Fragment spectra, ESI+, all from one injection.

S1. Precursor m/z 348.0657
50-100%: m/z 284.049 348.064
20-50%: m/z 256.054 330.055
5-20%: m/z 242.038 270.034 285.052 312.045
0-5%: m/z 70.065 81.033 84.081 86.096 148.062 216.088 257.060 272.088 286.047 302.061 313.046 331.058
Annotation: Formula C15H13N3O5S ([M+H]+), rings plus double bonds: 11. No structure assigned. Retention time: 4.2 min.
Assigned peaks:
  348.064 C15H14N3O5S+ precursor
  330.055 C15H12N3O4S+ (H2O lost)
  312.045 C15H10N3O3S+ (2 H2O lost)
  284.049 C14H10N3O2S+ (CH2O2 + H2O lost)
  270.034 C13H8N3O2S+ (C2H6O3 lost)
  256.054 C13H10N3OS+ (C2H4O4 lost)
  242.038 C12H8N3OS+

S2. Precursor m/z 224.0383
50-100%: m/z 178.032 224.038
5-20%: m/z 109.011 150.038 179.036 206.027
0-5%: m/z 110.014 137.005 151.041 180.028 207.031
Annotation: Likely formula C10H9NO3S ([M+H]+, ion C10H10NO3S+). Confidence 0.99. Retention time: 4.4 min.
Chance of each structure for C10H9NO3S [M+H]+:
  2-(2-oxo-1,3-benzothiazol-3-yl)propanoic acid, CC(C(=O)O)n1c(=O)sc2ccccc21, p=0.10
  2-(3-oxo-1,2-benzothiazol-2-yl)propanoic acid, CC(C(=O)O)n1sc2ccccc2c1=O, p=0.04
  not listed, p=0.86
Assigned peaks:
  224.038 C10H10NO3S+ precursor
  206.027 C10H8NO2S+ (H2O lost)
  178.032 C9H8NOS+ (CH2O2 lost)
  150.038 C8H8NS+ (C2H2O3 lost)
  109.011 C6H5S+

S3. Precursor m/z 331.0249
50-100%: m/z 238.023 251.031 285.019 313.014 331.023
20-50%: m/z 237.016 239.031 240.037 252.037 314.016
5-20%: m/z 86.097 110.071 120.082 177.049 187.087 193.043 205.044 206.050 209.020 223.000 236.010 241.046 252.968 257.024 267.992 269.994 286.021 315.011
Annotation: Likely formula C12H14N2O3S3 ([M+H]+, ion C12H15N2O3S3+). Confidence 0.91. Retention time: 4.7 min.
Assigned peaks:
  331.023 C12H15N2O3S3+ precursor
  313.014 C12H13N2O2S3+ (H2O lost)
  285.019 C11H13N2OS3+ (CH2O2 lost)
  269.994 C10H10N2OS3+•
  267.992 C11H10NOS3+ (CH5NO2 lost)
  257.024 C10H13N2S3+ (C2H2O3 lost)
  252.968 C10H7NOS3+•
  251.031 C11H11N2OS2+ (CH4O2S lost)
  241.046 C10H13N2OS2+ (C2H2O2S lost)
  239.031 C10H11N2OS2+ (C2H4O2S lost)
  238.023 C10H10N2OS2+•
  237.016 C10H9N2OS2+ (C2H6O2S lost)
  223.000 C9H7N2OS2+
  209.020 C9H9N2S2+
  205.044 C10H9N2OS+
  193.043 C9H9N2OS+
  177.049 C9H9N2S+
  120.082 C8H10N+

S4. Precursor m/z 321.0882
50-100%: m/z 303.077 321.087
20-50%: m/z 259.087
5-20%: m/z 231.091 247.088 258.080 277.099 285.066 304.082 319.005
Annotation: Likely formula C18H12N2O4 ([M+H]+, ion C18H13N2O4+). Confidence 0.97. Retention time: 5.7 min.
Assigned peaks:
  321.087 C18H13N2O4+ precursor
  303.077 C18H11N2O3+ (H2O lost)
  277.099 C17H13N2O2+ (CO2 lost)
  259.087 C17H11N2O+ (CH2O3 lost)
  258.080 C17H10N2O+•
  247.088 C16H11N2O+ (C2H2O3 lost)
  231.091 C16H11N2+ (C2H2O4 lost)

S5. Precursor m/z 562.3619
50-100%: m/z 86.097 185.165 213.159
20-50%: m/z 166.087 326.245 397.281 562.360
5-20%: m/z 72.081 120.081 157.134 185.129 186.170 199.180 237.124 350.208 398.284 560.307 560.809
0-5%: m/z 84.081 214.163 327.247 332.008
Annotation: Likely formula C29H47N5O6 ([M+H]+, ion C29H48N5O6+). Confidence 0.99. Retention time: 6.4 min.
Assigned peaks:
  562.360 C29H48N5O6+ precursor
  397.281 C20H37N4O4+
  350.208 C18H28N3O4+
  326.245 C17H32N3O3+
  237.124 C12H17N2O3+
  213.159 C11H21N2O2+
  199.180 C11H23N2O+
  185.165 C10H21N2O+
  185.129 C9H17N2O2+
  166.087 C9H12NO2+
  157.134 C8H17N2O+
  120.081 C8H10N+
  86.097 C5H12N+
  72.081 C4H10N+

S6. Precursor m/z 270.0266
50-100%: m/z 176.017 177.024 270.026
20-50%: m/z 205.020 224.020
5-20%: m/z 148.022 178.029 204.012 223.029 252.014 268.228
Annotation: Ion formula C11H12NO3S2+; adduct and structure open. Confidence 0.97. Retention time: 6.7 min.
Assigned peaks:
  270.026 C11H12NO3S2+ precursor
  252.014 C11H10NO2S2+ (H2O lost)
  224.020 C10H10NOS2+ (CH2O2 lost)
  223.029 C10H9NO3S+•
  205.020 C10H7NO2S+•
  204.012 C10H6NO2S+ (CH6OS lost)
  177.024 C9H7NOS+•
  176.017 C9H6NOS+ (C2H6O2S lost)
  148.022 C8H6NS+

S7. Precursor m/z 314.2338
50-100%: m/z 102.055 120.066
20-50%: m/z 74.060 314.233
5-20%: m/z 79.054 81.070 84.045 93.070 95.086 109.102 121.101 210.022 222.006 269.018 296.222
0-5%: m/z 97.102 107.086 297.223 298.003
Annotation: Ion formula C17H32NO4+; adduct and structure open. Class: Carboxylic acids and derivatives. Confidence 1.00. Retention time: 7.2 min.
Assigned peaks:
  314.233 C17H32NO4+ precursor
  296.222 C17H30NO3+ (H2O lost)
  121.101 C9H13+
  120.066 C4H10NO3+
  109.102 C8H13+
  107.086 C8H11+
  102.055 C4H8NO2+
  97.102 C7H13+
  95.086 C7H11+
  93.070 C7H9+
  84.045 C4H6NO+
  81.070 C6H9+
  79.054 C6H7+
  74.060 C3H8NO+

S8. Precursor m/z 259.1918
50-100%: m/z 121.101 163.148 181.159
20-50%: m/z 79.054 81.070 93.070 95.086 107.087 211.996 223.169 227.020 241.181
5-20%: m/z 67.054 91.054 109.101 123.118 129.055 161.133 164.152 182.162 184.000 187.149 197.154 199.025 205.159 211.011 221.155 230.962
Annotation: Ion formula C14H27O4+; adduct and structure open. Confidence 1.00. Retention time: 7.3 min.
Assigned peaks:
  241.181 C14H25O3+ (H2O lost)
  223.169 C14H23O2+ (2 H2O lost)
  205.159 C14H21O+ (3 H2O lost)
  197.154 C12H21O2+ (C2H6O2 lost)
  187.149 C14H19+ (H8O4 lost)
  181.159 C12H21O+ (C2H6O3 lost)
  163.148 C12H19+ (C2H8O4 lost)
  161.133 C12H17+ (C2H10O4 lost)
  129.055 C6H9O3+
  123.118 C9H15+
  121.101 C9H13+
  109.101 C8H13+
  107.087 C8H11+
  95.086 C7H11+
  93.070 C7H9+
  91.054 C7H7+
  81.070 C6H9+
  79.054 C6H7+
  67.054 C5H7+

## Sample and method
Sample origin: Burkholderia cenocepacia
Acquired on: impact II
Preparation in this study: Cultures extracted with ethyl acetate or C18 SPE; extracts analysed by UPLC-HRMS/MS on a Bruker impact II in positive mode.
This injection: method: positive mode, impact II; medium: synthetic CF sputum medium (SCFM2); genotype: wild type; strain: J2315
Project: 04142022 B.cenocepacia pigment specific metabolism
